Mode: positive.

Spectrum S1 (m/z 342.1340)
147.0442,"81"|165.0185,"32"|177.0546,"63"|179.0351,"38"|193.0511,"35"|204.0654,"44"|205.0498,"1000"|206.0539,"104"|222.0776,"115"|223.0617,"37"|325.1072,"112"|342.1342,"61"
Composition C19H20NO5+; not identified further. Likely class: Flavonoids. Estimated probability 0.99. Retention time: 3.6 min.
Fragment ions: 147.0442 = C9H7O2+ | 177.0546 = C10H9O3+ | 204.0654 = C11H10NO3+ | 205.0498 = C11H9O4+ | 222.0776 = C11H12NO4+ | 325.1072 = C19H17O5+ | 342.1342 = precursor

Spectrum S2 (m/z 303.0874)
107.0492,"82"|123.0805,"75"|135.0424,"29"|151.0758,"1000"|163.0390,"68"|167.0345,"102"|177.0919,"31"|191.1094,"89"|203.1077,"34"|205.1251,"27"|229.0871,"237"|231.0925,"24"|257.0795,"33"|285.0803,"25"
Composition C16H15O6+; not identified further. Estimated probability 0.96. Retention time: 4.6 min.
Fragment ions: 107.0492 = C7H7O+ | 123.0805 = C8H11O+ | 151.0758 = C9H11O2+ | 163.0390 = C9H7O3+ | 167.0345 = C8H7O4+ | 229.0871 = C14H13O3+

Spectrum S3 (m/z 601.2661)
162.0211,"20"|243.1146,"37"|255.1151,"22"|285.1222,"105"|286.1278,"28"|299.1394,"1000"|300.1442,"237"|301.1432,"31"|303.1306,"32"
Composition C33H37N4O7+; not identified further. Likely class: Tetrapyrroles and derivatives. Estimated probability 0.95. Retention time: 5.1 min.
Fragment ions: 285.1222 = C13H19NO6+• | 299.1394 = C17H19N2O3+

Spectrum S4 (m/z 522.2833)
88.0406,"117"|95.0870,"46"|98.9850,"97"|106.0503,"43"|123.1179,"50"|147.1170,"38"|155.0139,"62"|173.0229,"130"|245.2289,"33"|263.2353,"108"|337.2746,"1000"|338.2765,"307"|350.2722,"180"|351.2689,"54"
Composition C24H45NO9P+; not identified further. Likely class: Glycerophospholipids. Estimated probability 1.00. Retention time: 6.2 min.
Fragment ions: 98.9850 = H4O4P+ | 106.0503 = C3H8NO3+ | 123.1179 = C9H15+ | 337.2746 = C21H37O3+

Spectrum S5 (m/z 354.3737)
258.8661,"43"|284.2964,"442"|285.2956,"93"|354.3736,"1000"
Composition C23H48NO+; not identified further. Estimated probability 0.97. Retention time: 9.6 min.
Fragment ions: 284.2964 = C18H38NO+ | 354.3736 = precursor
Structure candidates for C23H47NO [M+H]+, most likely first: N-pentan-3-yloctadecanamide, CCCCCCCCCCCCCCCCCC(=O)NC(CC)CC 0.11 | N-(3-methylbutan-2-yl)octadecanamide, CCCCCCCCCCCCCCCCCC(=O)NC(C)C(C)C 0.05 | amylamine-C18:0, CCCCCCCCCCCCCCCCCC(=O)NCCCCC 0.04 | 16-methyl-N-pentan-3-ylheptadecanamide, CCC(CC)NC(=O)CCCCCCCCCCCCCCC(C)C 0.03 | none of these 0.77

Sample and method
Organism: Mus musculus
Acquired on: impact
Method: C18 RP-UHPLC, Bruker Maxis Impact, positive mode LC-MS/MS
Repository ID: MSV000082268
